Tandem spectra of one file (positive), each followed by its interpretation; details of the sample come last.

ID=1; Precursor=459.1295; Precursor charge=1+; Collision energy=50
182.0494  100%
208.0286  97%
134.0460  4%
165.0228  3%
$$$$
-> Ion formula C16H23N6O8S+; adduct and structure open. Confidence 0.90.

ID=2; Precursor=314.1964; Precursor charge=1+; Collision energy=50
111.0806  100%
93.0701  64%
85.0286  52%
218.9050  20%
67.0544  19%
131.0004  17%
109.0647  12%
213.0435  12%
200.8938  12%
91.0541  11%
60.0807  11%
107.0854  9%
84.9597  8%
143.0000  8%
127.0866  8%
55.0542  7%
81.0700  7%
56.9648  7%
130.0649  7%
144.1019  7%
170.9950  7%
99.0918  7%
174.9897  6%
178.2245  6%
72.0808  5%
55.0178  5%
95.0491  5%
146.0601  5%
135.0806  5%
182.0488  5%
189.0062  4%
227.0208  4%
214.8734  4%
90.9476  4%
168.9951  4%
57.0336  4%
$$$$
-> [M+H]+ of CAR 9:2;O, C16H27NO5 (rule-based lipid annotation).
Fragment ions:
- 55.0178 C3H3O+
- 55.0542 C4H7+
- 57.0336 C3H5O+
- 60.0807 C3H10N+
- 67.0544 C5H7+
- 72.0808 C4H10N+
- 81.0700 C6H9+
- 85.0286 C4H5O2+
- 91.0541 C7H7+
- 93.0701 C7H9+
- 95.0491 C6H7O+
- 107.0854 C8H11+
- 109.0647 C7H9O+
- 111.0806 C7H11O+
- 130.0649 C9H8N+
- 135.0806 C9H11O+
- 144.1019 C7H14NO2+
- 146.0601 C9H8NO+

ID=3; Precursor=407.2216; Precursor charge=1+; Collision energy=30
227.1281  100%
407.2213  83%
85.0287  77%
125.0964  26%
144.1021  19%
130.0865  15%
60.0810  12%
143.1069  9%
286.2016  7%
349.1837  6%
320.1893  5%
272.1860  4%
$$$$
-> Ion C18H35N2O6S+, likely [M+H]+ of C18H34N2O6S; structure open. Confidence 0.90.
Fragment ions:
- 60.0810 C3H10N+
- 85.0287 C4H5O2+
- 125.0964 C8H13O+
- 130.0865 C6H12NO2+
- 143.1069 C8H15O2+
- 144.1021 C7H14NO2+
- 227.1281 C12H19O4+
- 272.1860 C14H26NO4+
- 286.2016 C15H28NO4+
- 320.1893 C15H30NO4S+
- 407.2213 C18H35N2O6S+ (precursor)
Chance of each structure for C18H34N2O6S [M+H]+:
- CCCCCC(CC(=O)OC(CC(=O)[O-])C[N+](C)(C)C)SCC(N)C(=O)O (in silico) (0.19)
- none of these (0.81)

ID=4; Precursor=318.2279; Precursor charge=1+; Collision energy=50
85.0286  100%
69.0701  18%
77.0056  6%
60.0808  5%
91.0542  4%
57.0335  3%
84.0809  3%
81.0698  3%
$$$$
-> [M+H]+ of CAR 9:0;O, C16H31NO5 (rule-based lipid annotation). The places of the oxygens and of any double bond are not determined.
Fragment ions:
- 60.0808 C3H10N+
- 69.0701 C5H9+
- 85.0286 C4H5O2+

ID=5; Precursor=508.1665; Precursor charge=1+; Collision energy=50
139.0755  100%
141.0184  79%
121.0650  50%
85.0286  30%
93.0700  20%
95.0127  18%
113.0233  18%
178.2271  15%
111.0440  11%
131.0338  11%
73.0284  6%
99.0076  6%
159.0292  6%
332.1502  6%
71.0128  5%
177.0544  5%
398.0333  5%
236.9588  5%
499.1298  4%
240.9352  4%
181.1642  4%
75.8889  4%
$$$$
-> Ion formula C20H30NO14+; adduct and structure open. Confidence 1.00.
Fragment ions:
- 71.0128 C3H3O2+
- 73.0284 C3H5O2+
- 85.0286 C4H5O2+
- 93.0700 C7H9+
- 95.0127 C5H3O2+
- 99.0076 C4H3O3+
- 111.0440 C6H7O2+
- 113.0233 C5H5O3+
- 121.0650 C8H9O+
- 131.0338 C5H7O4+
- 139.0755 C8H11O2+
- 141.0184 C6H5O4+
- 159.0292 C6H7O5+
- 177.0544 C10H9O3+
- 332.1502 C18H22NO5+

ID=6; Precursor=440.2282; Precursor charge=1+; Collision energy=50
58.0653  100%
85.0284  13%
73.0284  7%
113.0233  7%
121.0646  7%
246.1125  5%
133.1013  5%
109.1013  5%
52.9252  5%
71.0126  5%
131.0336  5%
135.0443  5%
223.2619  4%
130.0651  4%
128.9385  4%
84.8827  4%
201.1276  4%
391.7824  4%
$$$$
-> Ion formula C22H34NO8+; adduct and structure open. Confidence 0.98.
Fragment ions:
- 58.0653 C3H8N+
- 71.0126 C3H3O2+
- 73.0284 C3H5O2+
- 85.0284 C4H5O2+
- 109.1013 C8H13+
- 113.0233 C5H5O3+
- 121.0646 C8H9O+
- 130.0651 C9H8N+
- 131.0336 C5H7O4+
- 133.1013 C10H13+
- 135.0443 C8H7O2+
- 201.1276 C14H17O+
- 246.1125 C14H16NO3+
Chance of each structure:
- CN(C)CC(c1ccc(OC2OC(C(=O)O)C(O)C(O)C2O)cc1)C1(O)CCCCC1 as [M+H]+ (0.27)
- COc1cccc(C2(O)CCCCC2C[N+](C)(C)C2OC(C(=O)O)C(O)C(O)C2O)c1 as [M]+ (0.05)
- COc1cccc(C2(OC3OC(C(=O)O)C(O)C(O)C3O)CCCCC2CN(C)C)c1 as [M+H]+ (in silico) (0.05)
- none of these (0.63)

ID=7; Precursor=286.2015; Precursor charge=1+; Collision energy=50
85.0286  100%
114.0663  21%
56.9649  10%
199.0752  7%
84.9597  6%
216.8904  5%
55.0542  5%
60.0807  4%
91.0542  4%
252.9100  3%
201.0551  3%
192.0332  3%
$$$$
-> Ion formula C15H28NO4+; adduct and structure open. Class: Fatty Acyls. Confidence 1.00.
Fragment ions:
- 55.0542 C4H7+
- 60.0807 C3H10N+
- 85.0286 C4H5O2+

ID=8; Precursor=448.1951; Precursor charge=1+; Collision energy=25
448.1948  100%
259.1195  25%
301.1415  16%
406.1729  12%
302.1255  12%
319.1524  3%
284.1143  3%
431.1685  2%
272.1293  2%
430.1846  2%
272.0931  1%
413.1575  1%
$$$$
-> Ion C19H26N7O6+, likely [M+H]+ of C19H25N7O6; structure open. Confidence 0.97.
Fragment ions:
- 259.1195 C13H15N4O2+
- 301.1415 C14H17N6O2+
- 302.1255 C14H16N5O3+
- 319.1524 C14H19N6O3+
- 406.1729 C18H24N5O6+
- 430.1846 C19H24N7O5+
- 431.1685 C19H23N6O6+
- 448.1948 C19H26N7O6+ (precursor)
Chance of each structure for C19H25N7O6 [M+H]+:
- NC1=NC2NCC(CNc3ccc(C(=O)NC(CCC(=O)O)C(=O)O)cc3)NC2C(=O)N1 (0.14)
- NC1(CNc2ccc(C(=O)NC(CCC(=O)O)C(=O)O)cc2)NC(=O)C2=C(NCCN2)N1 (0.03)
- none of these (0.83)

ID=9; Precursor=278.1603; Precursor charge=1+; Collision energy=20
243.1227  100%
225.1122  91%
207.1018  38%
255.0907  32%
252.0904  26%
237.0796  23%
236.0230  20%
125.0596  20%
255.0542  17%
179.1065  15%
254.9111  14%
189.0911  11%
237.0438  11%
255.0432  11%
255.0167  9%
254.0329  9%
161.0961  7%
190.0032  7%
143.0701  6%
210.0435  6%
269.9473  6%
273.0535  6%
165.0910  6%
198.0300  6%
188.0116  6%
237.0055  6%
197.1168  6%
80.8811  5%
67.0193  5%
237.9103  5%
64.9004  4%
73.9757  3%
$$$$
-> Ion C12H24NO6+, likely [M+NH4]+ of C12H20O6; structure open. Confidence 0.98.
Fragment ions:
- 125.0596 C7H9O2+
- 143.0701 C7H11O3+
- 161.0961 C11H13O+
- 165.0910 C10H13O2+
- 179.1065 C11H15O2+
- 189.0911 C12H13O2+
- 197.1168 C11H17O3+
- 207.1018 C12H15O3+
- 225.1122 C12H17O4+
- 243.1227 C12H19O5+

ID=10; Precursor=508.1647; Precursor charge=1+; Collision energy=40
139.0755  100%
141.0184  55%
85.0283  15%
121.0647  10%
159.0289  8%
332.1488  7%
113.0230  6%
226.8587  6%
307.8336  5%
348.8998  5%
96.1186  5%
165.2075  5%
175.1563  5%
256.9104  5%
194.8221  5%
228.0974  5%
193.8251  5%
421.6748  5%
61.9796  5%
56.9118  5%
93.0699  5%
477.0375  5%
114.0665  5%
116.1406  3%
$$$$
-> Ion C20H30NO14+, likely [M+NH4]+ of C20H26O14; structure open. Confidence 0.95.
Fragment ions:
- 85.0283 C4H5O2+
- 93.0699 C7H9+
- 113.0230 C5H5O3+
- 121.0647 C8H9O+
- 139.0755 C8H11O2+
- 141.0184 C6H5O4+
- 159.0289 C6H7O5+
- 332.1488 C18H22NO5+

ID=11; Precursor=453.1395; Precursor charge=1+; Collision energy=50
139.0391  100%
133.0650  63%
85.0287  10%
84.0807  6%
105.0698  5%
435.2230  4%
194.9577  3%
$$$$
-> Ion C21H25O11+, likely [M+H]+ of C21H24O11; structure open. Confidence 0.94.
Fragment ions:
- 85.0287 C4H5O2+
- 105.0698 C8H9+
- 133.0650 C9H9O+
- 139.0391 C7H7O3+
Chance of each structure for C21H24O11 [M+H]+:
- O=C(O)C1OC(Oc2cccc(CC(O)Cc3c(O)cc(O)cc3O)c2)C(O)C(O)C1O (0.15)
- none of these (0.85)

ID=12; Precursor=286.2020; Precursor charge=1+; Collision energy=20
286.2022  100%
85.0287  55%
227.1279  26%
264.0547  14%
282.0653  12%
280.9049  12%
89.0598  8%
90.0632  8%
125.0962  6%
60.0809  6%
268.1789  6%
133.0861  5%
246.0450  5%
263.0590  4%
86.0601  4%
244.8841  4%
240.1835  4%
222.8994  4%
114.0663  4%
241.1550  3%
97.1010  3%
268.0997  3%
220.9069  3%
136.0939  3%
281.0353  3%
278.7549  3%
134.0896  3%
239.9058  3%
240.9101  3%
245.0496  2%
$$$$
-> Lipid: CAR 8:1 (C15H27NO4, [M+H]+).
Fragment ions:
- 60.0809 C3H10N+
- 85.0287 C4H5O2+
- 86.0601 C4H8NO+
- 97.1010 C7H13+
- 125.0962 C8H13O+
- 227.1279 C12H19O4+
- 286.2022 C15H28NO4+ (precursor)

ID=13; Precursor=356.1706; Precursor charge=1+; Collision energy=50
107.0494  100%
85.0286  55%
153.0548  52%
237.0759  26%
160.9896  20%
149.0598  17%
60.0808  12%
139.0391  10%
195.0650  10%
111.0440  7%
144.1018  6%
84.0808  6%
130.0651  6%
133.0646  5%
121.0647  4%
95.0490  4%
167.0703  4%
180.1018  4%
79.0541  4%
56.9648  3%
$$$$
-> Ion formula C17H26NO7+; adduct and structure open. Confidence 0.99.
Fragment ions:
- 60.0808 C3H10N+
- 84.0808 C5H10N+
- 85.0286 C4H5O2+
- 95.0490 C6H7O+
- 107.0494 C7H7O+
- 111.0440 C6H7O2+
- 121.0647 C8H9O+
- 130.0651 C9H8N+
- 133.0646 C9H9O+
- 139.0391 C7H7O3+
- 144.1018 C7H14NO2+
- 149.0598 C9H9O2+
- 153.0548 C8H9O3+
- 167.0703 C9H11O3+
- 180.1018 C10H14NO2+
- 195.0650 C10H11O4+
- 237.0759 C12H13O5+

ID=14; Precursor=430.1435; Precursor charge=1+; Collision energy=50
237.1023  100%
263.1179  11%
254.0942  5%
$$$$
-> Ion C21H24N3O5S+, likely [M+H]+ of C21H23N3O5S; structure open. Confidence 0.93.
Fragment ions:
- 237.1023 C15H13N2O+
- 263.1179 C17H15N2O+
Chance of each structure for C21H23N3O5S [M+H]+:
- O=C(O)COCCN1CCN(C2=Nc3ccc(O)cc3S(=O)c3ccccc32)CC1 (in silico) (0.20)
- none of these (0.80)

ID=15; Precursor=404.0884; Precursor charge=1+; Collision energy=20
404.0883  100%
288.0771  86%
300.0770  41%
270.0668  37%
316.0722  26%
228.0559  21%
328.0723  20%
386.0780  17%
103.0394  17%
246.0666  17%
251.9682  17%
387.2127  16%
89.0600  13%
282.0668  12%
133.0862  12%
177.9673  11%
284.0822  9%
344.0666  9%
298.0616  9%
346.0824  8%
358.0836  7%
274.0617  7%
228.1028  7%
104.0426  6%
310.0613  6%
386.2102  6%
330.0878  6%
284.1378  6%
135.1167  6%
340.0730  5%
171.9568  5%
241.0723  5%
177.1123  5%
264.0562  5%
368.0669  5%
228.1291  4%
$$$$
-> Precursor ion composition C21H14N3O6+; no structure assigned.
Fragment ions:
- 246.0666 C15H8N3O+
- 284.0822 C18H10N3O+
- 288.0771 C17H10N3O2+
- 300.0770 C18H10N3O2+
- 316.0722 C18H10N3O3+
- 328.0723 C19H10N3O3+
- 330.0878 C19H12N3O3+
- 344.0666 C19H10N3O4+
- 346.0824 C19H12N3O4+
- 358.0836 C20H12N3O4+
- 386.0780 C21H12N3O5+
- 404.0883 C21H14N3O6+ (precursor)

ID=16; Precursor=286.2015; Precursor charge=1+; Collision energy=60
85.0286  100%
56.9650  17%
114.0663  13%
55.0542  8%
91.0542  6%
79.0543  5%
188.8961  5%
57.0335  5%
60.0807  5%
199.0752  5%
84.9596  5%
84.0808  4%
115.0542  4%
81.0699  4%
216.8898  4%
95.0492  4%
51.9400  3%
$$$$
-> Ion formula C15H28NO4+; adduct and structure open. Confidence 1.00.
Fragment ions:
- 55.0542 C4H7+
- 57.0335 C3H5O+
- 60.0807 C3H10N+
- 79.0543 C6H7+
- 84.0808 C5H10N+
- 85.0286 C4H5O2+
- 91.0542 C7H7+
- 115.0542 C9H7+

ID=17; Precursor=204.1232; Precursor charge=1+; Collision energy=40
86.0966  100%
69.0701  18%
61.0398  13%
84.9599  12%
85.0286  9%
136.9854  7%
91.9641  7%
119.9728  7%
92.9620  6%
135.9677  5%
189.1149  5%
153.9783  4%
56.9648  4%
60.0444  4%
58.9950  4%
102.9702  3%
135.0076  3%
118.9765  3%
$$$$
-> Ion formula C9H18NO4+; adduct and structure open. Confidence 0.99.
Fragment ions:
- 69.0701 C5H9+
- 85.0286 C4H5O2+
- 86.0966 C5H12N+

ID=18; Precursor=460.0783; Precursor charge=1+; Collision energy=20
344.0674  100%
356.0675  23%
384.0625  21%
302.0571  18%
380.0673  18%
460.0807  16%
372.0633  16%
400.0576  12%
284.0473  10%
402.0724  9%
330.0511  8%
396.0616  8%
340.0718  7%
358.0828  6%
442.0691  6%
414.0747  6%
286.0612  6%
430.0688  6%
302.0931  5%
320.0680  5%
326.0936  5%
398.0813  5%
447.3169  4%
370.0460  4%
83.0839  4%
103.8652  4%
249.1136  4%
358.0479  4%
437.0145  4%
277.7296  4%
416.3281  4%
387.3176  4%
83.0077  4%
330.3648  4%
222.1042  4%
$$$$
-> Best formula C23H13N3O8 as [M+H]+; not identified further.
Fragment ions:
- 320.0680 C17H10N3O4+
- 326.0936 C20H12N3O2+
- 344.0674 C19H10N3O4+
- 358.0828 C20H12N3O4+
- 372.0633 C22H12O6+•
- 402.0724 C21H12N3O6+
- 430.0688 C22H12N3O7+
- 460.0807 C23H14N3O8+ (precursor)

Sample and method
Source given for the study: Homo sapiens
Data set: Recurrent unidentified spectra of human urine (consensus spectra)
